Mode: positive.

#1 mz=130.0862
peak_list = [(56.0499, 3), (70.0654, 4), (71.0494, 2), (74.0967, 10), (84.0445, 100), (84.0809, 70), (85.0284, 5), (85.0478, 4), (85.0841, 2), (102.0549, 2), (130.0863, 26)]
Main product ions: 84.0809 C5H10N+, 84.0445 C4H6NO+, 74.0967 C4H12N+. Ion formula C6H12NO2+; adduct and structure open. Class: Carboxylic acids and derivatives. Confidence 1.00. It comes off at 14 s.

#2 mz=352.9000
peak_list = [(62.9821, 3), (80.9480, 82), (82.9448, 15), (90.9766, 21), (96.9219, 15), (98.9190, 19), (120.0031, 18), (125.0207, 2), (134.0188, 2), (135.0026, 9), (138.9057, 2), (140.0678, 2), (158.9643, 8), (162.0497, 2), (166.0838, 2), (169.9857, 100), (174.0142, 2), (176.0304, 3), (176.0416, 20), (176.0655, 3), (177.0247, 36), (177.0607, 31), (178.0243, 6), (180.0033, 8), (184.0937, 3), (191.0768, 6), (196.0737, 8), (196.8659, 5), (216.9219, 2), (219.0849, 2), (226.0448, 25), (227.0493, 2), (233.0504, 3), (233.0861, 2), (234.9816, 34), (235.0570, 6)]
No annotation. It comes off at 15 s.

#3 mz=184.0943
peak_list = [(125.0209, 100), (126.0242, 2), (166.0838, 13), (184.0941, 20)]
Fragment formulas: 166.0838 C7H13NNaO2+, 125.0209 C4H6NaO3+. Ion formula C7H15NNaO3+; adduct and structure open. Confidence 0.93. It comes off at 16 s.

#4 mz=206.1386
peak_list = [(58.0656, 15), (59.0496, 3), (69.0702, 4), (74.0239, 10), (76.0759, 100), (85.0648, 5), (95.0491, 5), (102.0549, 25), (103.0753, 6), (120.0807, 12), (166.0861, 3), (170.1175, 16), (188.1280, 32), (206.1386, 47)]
Neutral losses: H2O (water) to 188.1280. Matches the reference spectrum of Dexpanthenol. Formula C9H19NO4, ion [M+H]+, structure OCCCNC(=O)C(O)C(C)(C)CO. Belongs to Lipids and lipid-like molecules > Fatty Acyls. It comes off at 31 s.

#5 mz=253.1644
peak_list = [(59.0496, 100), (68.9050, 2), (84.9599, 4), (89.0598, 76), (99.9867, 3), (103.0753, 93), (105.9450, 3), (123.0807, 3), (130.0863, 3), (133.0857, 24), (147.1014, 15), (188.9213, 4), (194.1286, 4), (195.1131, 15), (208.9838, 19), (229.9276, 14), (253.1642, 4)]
Main product ions: 147.1014 C7H15O3+, 133.0857 C6H13O3+, 103.0753 C5H11O2+, 89.0598 C4H9O2+, 59.0496 C3H7O+. Tentative: 2,5,8,11,14-Pentaoxahexadecan-16-ol (C11H24O6, [M+H]+), COCCOCCOCCOCCOCCO, or a close isomer. Belongs to Organic oxygen compounds > Organooxygen compounds. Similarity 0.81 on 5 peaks. It comes off at 130 s.

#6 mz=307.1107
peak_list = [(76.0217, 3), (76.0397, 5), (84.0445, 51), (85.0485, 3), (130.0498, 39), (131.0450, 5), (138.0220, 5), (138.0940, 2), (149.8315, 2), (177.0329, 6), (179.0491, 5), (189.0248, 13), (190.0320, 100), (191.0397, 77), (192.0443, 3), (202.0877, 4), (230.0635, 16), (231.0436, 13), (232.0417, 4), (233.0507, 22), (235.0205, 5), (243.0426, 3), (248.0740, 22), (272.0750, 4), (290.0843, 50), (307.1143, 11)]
Fragment formulas: 290.0843 C15H16NO3S+, 190.0320 C10H8NOS+, 130.0498 C5H8NO3+, 84.0445 C4H6NO+. Likely formula C15H18N2O3S ([M+H]+, ion C15H19N2O3S+). Confidence 0.80. It comes off at 155 s.
Chance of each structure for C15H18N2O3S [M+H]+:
CCCN(O)Oc1ccc(N(C(C)=O)c2cccs2)cc1: 0.15
CCOc1ccc2nc(C)cc(SCC(N)C(=O)O)c2c1: 0.06
not listed: 0.79

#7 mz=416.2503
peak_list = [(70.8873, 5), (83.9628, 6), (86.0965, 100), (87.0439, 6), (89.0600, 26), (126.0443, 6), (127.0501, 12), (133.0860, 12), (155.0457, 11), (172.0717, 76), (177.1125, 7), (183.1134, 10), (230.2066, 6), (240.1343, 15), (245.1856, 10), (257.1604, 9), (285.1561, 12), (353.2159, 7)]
Fragments: 172.0717 C6H10N3O3+, 89.0600 C4H9O2+, 86.0965 C5H12N+. Likely formula C18H33N5O6 ([M+H]+, ion C18H34N5O6+). Class: Polypeptides. Confidence 0.98. It comes off at 164 s.

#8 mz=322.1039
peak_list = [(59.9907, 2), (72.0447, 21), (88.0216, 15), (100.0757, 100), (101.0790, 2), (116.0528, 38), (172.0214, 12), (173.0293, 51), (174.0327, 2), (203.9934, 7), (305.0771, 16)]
Fragments: 305.0771 C15H17N2OS2+, 172.0214 C10H6NS+, 116.0528 C5H10NS+, 100.0757 C5H10NO+, 88.0216 C3H6NS+, 72.0447 C3H6NO+. Tentative composition C15H20N3OS2+. Confidence 0.56. It comes off at 176 s.

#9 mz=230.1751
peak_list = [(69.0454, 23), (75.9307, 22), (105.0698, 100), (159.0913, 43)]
Ion formula C12H24NO3+; adduct and structure open. Confidence 0.91. It comes off at 177 s.

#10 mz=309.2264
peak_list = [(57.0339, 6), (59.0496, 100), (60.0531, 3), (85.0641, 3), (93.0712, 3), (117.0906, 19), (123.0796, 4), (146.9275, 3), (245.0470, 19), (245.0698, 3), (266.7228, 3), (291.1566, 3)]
Peaks explained: 117.0906 C6H13O2+, 59.0496 C3H7O+. Likely formula C15H32O6 ([M+H]+, ion C15H33O6+). Class: Organooxygen compounds. Confidence 0.97. It comes off at 209 s.
Chance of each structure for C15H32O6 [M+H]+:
PPG (5), CC(O)COC(C)COC(C)COC(C)COC(C)CO: 0.28
CC(O)COCC(C)OC(C)COCC(C)OC(C)CO: 0.08
CC(O)COC(C)COCC(C)OCC(C)OCC(C)O: 0.04
OCCCOCCCOCCCOCCCOCCCO: 0.03
not listed: 0.57

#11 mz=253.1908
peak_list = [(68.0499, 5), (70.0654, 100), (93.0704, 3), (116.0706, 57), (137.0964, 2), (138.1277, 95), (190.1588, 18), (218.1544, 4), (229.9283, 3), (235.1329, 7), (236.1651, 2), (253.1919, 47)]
Main product ions: 138.1277 C9H16N+, 116.0706 C5H10NO2+, 70.0654 C4H8N+. Tentative composition C14H25N2O2+. Class: Carboxylic acids and derivatives. Confidence 0.74. It comes off at 234 s.

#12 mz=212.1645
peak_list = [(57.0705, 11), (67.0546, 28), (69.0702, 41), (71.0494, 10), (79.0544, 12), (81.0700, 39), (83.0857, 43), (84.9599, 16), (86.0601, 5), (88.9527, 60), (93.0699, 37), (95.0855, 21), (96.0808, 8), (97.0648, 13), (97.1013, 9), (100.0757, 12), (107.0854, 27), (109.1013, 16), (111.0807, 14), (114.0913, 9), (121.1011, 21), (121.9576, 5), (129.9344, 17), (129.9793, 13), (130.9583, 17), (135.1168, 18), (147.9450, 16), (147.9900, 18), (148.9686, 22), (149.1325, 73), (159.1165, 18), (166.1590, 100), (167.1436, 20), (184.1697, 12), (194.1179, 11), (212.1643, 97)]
Assigned ions: 166.1590 C11H20N+, 149.1325 C11H17+, 83.0857 C6H11+. Ion formula C12H22NO2+; adduct and structure open. Confidence 1.00. It comes off at 236 s.
Chance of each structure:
azacyclotridecane-2,13-dione, O=C1CCCCCCCCCCC(=O)N1 as [M+H]+: 0.16
12-amino-12-oxododecanoic acid, NC(=O)CCCCCCCCCCC(=O)O as [M+H-H2O]+ (in silico): 0.09
not listed: 0.75

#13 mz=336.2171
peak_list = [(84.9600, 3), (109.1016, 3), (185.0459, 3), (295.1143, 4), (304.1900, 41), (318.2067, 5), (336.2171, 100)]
Peaks explained: 318.2067 C19H28NO3+, 304.1900 C18H26NO3+, 109.1016 C8H13+. Likely formula C19H29NO4 ([M+H]+, ion C19H30NO4+). Confidence 0.84. It comes off at 246 s.
Chance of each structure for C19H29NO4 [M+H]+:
CCCC(=O)C1=C(N2CCCCC2)CC(C)(C)C(C(=O)OC)C1=O: 0.10
COC1CCC2CC3C4CC5OCOC5CC4CCN3CC2C1=O: 0.06
COC1CCC2CC3N(C)CCC45C(OC1C24)C(=O)CC(C)C35O: 0.04
not listed: 0.80

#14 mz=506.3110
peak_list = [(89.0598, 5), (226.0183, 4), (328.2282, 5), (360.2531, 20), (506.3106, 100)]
Fragments: 360.2531 C22H34NO3+, 328.2282 C21H30NO2+. Ion formula C28H44NO7+; adduct and structure open. Confidence 0.98. It comes off at 269 s.

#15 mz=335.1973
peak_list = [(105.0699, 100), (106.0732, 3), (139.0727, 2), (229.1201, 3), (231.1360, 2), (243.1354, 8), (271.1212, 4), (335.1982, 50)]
Fragment formulas: 243.1354 C12H15N6+, 105.0699 C8H9+. Likely formula C19H22N6 ([M+H]+, ion C19H23N6+). Confidence 0.98. It comes off at 280 s.
Chance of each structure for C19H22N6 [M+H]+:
2-N,4-N-bis(2-phenylethyl)-1,3,5-triazine-2,4,6-triamine, Nc1nc(NCCc2ccccc2)nc(NCCc2ccccc2)n1: 0.05
Cc1ccccc1CNc1nc(N)nc(NCc2ccccc2C)n1 (in silico): 0.05
Cc1ccc(CNc2nc(N)nc(NCc3ccc(C)cc3)n2)cc1 (in silico): 0.03
not listed: 0.87

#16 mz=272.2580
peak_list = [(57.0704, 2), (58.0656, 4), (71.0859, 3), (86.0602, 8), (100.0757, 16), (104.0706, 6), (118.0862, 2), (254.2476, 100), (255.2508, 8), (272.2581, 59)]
Fragment formulas: 254.2476 C16H32NO+, 104.0706 C4H10NO2+, 100.0757 C5H10NO+, 86.0602 C4H8NO+, 58.0656 C3H8N+. Likely formula C16H33NO2 ([M+H]+, ion C16H34NO2+). Confidence 0.81. It comes off at 310 s.
Chance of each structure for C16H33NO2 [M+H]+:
CCCCCCCCCCCCN1CCOC(O)C1 (in silico): 0.11
not listed: 0.89

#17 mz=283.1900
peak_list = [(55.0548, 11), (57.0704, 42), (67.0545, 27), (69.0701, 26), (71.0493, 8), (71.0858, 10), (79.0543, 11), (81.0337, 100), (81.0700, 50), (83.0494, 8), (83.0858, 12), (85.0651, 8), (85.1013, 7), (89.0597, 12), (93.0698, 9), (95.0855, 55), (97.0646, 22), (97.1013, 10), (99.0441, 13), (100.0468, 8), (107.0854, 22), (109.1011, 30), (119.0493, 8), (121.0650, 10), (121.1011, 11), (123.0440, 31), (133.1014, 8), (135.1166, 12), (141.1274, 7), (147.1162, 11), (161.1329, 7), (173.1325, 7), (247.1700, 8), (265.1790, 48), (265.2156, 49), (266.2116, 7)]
Fragments: 95.0855 C7H11+, 81.0337 C5H5O+. Ion formula C16H27O4+; adduct and structure open. Confidence 0.98. It comes off at 318 s.

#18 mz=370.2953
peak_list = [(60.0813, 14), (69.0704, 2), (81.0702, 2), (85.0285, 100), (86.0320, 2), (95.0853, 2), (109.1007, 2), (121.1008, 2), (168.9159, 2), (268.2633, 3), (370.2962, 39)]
Fragment formulas: 85.0285 C4H5O2+, 60.0813 C3H10N+. Ion formula C21H40NO4+; adduct and structure open. Class: Fatty Acyls. Confidence 1.00. It comes off at 339 s.

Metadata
Sample origin: Mus musculus
Instrument: Q Exactive
Sample metadata: material: serum; strain: C57BL/6N; treatment: control (no sleep deprivation); extract: methanol-water (4:1); health: healthy; method: C18 reverse phase, positive mode, Q Exactive
Study: ONR Primary - plasma
